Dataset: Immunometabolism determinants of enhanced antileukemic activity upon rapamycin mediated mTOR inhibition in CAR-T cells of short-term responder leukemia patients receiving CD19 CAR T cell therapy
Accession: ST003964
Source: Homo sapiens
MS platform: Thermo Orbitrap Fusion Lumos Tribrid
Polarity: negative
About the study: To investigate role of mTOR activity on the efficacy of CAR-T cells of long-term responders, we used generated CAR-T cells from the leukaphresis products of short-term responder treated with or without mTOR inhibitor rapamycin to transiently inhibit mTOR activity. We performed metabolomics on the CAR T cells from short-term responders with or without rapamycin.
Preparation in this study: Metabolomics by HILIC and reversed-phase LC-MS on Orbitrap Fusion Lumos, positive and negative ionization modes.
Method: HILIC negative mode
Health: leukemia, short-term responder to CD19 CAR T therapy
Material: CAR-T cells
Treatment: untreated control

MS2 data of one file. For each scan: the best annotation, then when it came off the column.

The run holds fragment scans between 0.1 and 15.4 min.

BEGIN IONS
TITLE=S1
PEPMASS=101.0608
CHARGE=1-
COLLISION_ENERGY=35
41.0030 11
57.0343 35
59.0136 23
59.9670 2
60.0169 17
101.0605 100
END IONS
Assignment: Ion C5H9O2-, likely [M-H]- of C5H10O2; structure open. Confidence 1.00. RT 0.1 min.
Ranked candidates for C5H10O2 [M-H]-: Pivalic acid, CC(C)(C)C(=O)O, p=25% | 2-methylbutanoate, CCC(C)C(=O)O, p=9% | isovalerate, CC(C)CC(=O)O, p=6% | Propyl acetate, CCCOC(C)=O, p=4% | other, p=56%
Peak assignments: 41.0030 C2HO- (loss of C3H8O) | 57.0343 C3H5O- (loss of C2H4O) | 59.0136 C2H3O2- (loss of C3H6) | 101.0605 precursor

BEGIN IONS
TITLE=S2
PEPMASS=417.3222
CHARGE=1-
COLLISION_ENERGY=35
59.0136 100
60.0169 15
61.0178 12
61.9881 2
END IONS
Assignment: Composition C23H45O6-; not identified further. Confidence 0.97. RT 1.1 min.
Peak assignments: 59.0136 C2H3O2-

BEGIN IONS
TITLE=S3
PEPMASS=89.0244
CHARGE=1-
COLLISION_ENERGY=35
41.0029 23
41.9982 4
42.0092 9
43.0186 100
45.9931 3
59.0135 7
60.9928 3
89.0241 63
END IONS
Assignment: Composition C3H5O3-; not identified further. Confidence 1.00. RT 0.3 min.
Peak assignments: 41.0029 C2HO- (loss of CH4O2) | 43.0186 C2H3O- (loss of CH2O2) | 59.0135 C2H3O2- (loss of CH2O) | 89.0241 precursor

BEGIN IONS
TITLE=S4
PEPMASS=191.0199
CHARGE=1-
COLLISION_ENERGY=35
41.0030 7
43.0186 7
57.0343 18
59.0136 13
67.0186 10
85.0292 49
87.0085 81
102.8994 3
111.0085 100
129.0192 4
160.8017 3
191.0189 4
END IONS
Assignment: C6H8O7, seen as [M-H]-. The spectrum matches Citric acid, O=C(O)CC(O)(CC(=O)O)C(=O)O (MSI level 2). RT 0.3 min.
Peak assignments: 41.0030 C2HO- | 43.0186 C2H3O- | 57.0343 C3H5O- | 59.0136 C2H3O2- acetate or sugar cross-ring ion | 67.0186 C4H3O- | 85.0292 C4H5O2- | 87.0085 C3H3O3- | 111.0085 C5H3O3- (loss of CH4O4) | 129.0192 C5H5O4- (loss of CH2O3) | 191.0189 precursor

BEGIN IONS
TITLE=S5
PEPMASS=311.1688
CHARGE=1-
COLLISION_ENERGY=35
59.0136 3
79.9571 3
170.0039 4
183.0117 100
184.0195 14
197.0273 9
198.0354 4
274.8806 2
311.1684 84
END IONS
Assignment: Ion C17H27O3S-, likely [M-H]- of C17H28O3S; structure open. Class: Benzene and substituted derivatives. Confidence 0.99. RT 0.7 min.
Ranked candidates for C17H28O3S [M-H]-: 4-undecan-3-ylbenzenesulfonic acid, CCCCCCCCC(CC)c1ccc(S(=O)(=O)O)cc1, p=13% | 4-undecan-6-ylbenzenesulfonic acid, CCCCCC(CCCCC)c1ccc(S(=O)(=O)O)cc1, p=11% | C11-LAS, CCCCCCC(CCCC)c1ccc(S(=O)(=O)O)cc1, p=7% | 4-undecan-2-ylbenzenesulfonic acid, CCCCCCCCCC(C)c1ccc(S(=O)(=O)O)cc1, p=7% | other, p=62%
Peak assignments: 183.0117 C8H7O3S- | 184.0195 C8H8O3S-• | 197.0273 C9H9O3S- | 311.1684 precursor

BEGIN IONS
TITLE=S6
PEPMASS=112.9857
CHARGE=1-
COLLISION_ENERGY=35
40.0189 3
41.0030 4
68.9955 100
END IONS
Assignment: Composition C2F3O2-; not identified further. Class: Carboxylic acids and derivatives. Possibly formed in the source. Confidence 1.00. RT 0.8 min.
Peak assignments: 68.9955 CF3- (loss of CO2)

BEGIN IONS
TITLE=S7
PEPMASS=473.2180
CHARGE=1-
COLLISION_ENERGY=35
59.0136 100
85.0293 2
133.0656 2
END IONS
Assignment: Formula only (level 4): C26H34O8, [M-H]-. RT 1.1 min.
Peak assignments: 59.0136 C2H3O2-

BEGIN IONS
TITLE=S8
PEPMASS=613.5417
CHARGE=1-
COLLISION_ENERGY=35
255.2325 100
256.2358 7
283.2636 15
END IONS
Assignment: Composition C37H73O6-; not identified further. Confidence 0.97. RT 1.1 min.
Peak assignments: 255.2325 C16H31O2- | 283.2636 C18H35O2-

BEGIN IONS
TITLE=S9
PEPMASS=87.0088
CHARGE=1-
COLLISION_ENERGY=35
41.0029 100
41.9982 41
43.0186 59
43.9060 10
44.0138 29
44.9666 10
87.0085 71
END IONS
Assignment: Composition C3H3O3-; not identified further. Confidence 0.99. RT 0.3 min.
Peak assignments: 41.0029 C2HO- (loss of CH2O2) | 43.0186 C2H3O- (loss of CO2) | 87.0085 precursor

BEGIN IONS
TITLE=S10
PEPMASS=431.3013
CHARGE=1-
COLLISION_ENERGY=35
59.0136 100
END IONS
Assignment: Composition C23H43O7-; not identified further. Class: Fatty Acyls. Confidence 0.98. RT 1.1 min.
Peak assignments: 59.0136 C2H3O2-

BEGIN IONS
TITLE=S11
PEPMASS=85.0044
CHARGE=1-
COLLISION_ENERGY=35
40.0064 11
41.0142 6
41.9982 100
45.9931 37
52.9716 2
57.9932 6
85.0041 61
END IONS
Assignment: Composition C2HN2O2-; not identified further. Confidence 0.92. RT 1.0 min.
Peak assignments: 41.9982 CNO- (loss of HNCO) | 57.9932 CNO2- (loss of HCN) | 85.0041 precursor

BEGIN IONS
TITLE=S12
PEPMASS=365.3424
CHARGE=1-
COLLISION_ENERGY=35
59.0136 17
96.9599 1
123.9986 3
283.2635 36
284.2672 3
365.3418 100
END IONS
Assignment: Ion C24H45O2-, likely [M-H]- of C24H46O2; structure open. Confidence 0.97. RT 1.1 min.
Peak assignments: 59.0136 C2H3O2- | 283.2635 C18H35O2- (loss of C6H10) | 365.3418 precursor

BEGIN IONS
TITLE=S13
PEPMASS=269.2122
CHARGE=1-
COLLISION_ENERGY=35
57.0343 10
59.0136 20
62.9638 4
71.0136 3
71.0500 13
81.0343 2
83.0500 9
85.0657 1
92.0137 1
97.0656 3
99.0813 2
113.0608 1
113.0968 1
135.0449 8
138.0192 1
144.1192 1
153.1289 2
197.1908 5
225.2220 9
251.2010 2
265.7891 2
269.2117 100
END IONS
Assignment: Ion C16H29O3-, likely [M-H]- of C16H30O3; structure open. Class: Fatty Acyls. Confidence 0.97. RT 1.2 min.
Peak assignments: 57.0343 C3H5O- | 59.0136 C2H3O2- | 71.0136 C3H3O2- | 71.0500 C4H7O- | 81.0343 C5H5O- | 83.0500 C5H7O- | 85.0657 C5H9O- | 97.0656 C6H9O- | 99.0813 C6H11O- | 113.0608 C6H9O2- | 113.0968 C7H13O- | 153.1289 C10H17O- | 197.1908 C13H25O- (loss of C3H4O2) | 225.2220 C15H29O- (loss of CO2) | 251.2010 C16H27O2- (loss of H2O) | 269.2117 precursor

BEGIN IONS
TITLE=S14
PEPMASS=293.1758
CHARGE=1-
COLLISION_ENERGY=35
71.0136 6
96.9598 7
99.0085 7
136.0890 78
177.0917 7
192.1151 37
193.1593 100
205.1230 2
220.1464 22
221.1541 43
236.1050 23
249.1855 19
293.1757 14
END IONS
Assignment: The ion is best explained as C17H25O4-. RT 1.2 min.
Peak assignments: 71.0136 C3H3O2- | 99.0085 C4H3O3- | 136.0890 C9H12O-• | 177.0917 C11H13O2- | 192.1151 C12H16O2-• | 193.1593 C13H21O- | 220.1464 C14H20O2-• | 221.1541 C14H21O2- (loss of C3H4O2) | 236.1050 C13H16O4-• | 249.1855 C16H25O2- (loss of CO2) | 293.1757 precursor

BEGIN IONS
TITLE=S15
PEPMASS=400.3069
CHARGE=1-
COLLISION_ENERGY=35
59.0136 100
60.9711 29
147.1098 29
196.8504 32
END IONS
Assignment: Composition C22H42NO5-; not identified further. Confidence 0.98. RT 1.1 min.
Peak assignments: 59.0136 C2H3O2-

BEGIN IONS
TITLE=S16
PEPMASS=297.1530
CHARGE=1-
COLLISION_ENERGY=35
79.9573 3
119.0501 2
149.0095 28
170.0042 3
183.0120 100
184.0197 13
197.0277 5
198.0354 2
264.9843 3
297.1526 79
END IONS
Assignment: Ion C16H25O3S-, likely [M-H]- of C16H26O3S; structure open. Class: Benzene and substituted derivatives. Confidence 0.93. RT 1.1 min.
Ranked candidates for C16H26O3S [M-H]-: 4-decan-2-ylbenzenesulfonic acid, CCCCCCCCC(C)c1ccc(S(=O)(=O)O)cc1, p=23% | 4-decan-3-ylbenzenesulfonic acid, CCCCCCCC(CC)c1ccc(S(=O)(=O)O)cc1, p=6% | C10-LAS, CCCCCCC(CCC)c1ccc(S(=O)(=O)O)cc1, p=4% | 4-decan-5-ylbenzenesulfonic acid, CCCCCC(CCCC)c1ccc(S(=O)(=O)O)cc1, p=4% | other, p=63%
Peak assignments: 183.0120 C8H7O3S- | 184.0197 C8H8O3S-• | 197.0277 C9H9O3S- | 297.1526 precursor

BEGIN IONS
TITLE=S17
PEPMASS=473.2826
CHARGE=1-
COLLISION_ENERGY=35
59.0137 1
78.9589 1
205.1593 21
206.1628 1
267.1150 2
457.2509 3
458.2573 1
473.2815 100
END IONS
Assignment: Ion C28H42O4P-, likely [M-H]- of C28H43O4P; structure open. Confidence 0.97. RT 0.9 min.
Ranked candidates for C28H43O4P [M-H]-: bis(2,4-ditert-butylphenyl) hydrogen phosphate, CC(C)(C)c1ccc(OP(=O)(O)Oc2ccc(C(C)(C)C)cc2C(C)(C)C)c(C(C)(C)C)c1, p=44% | bis(3,5-ditert-butyl-4-hydroxyphenyl)phosphinic acid, CC(C)(C)c1cc(P(=O)(O)c2cc(C(C)(C)C)c(O)c(C(C)(C)C)c2)cc(C(C)(C)C)c1O, p=11% | bis(3,5-ditert-butylphenyl) hydrogen phosphate, CC(C)(C)c1cc(OP(=O)(O)Oc2cc(C(C)(C)C)cc(C(C)(C)C)c2)cc(C(C)(C)C)c1, p=4% | other, p=41%
Peak assignments: 205.1593 C14H21O- | 267.1150 C14H20O3P- | 457.2509 C27H38O4P- (loss of CH4) | 473.2815 precursor
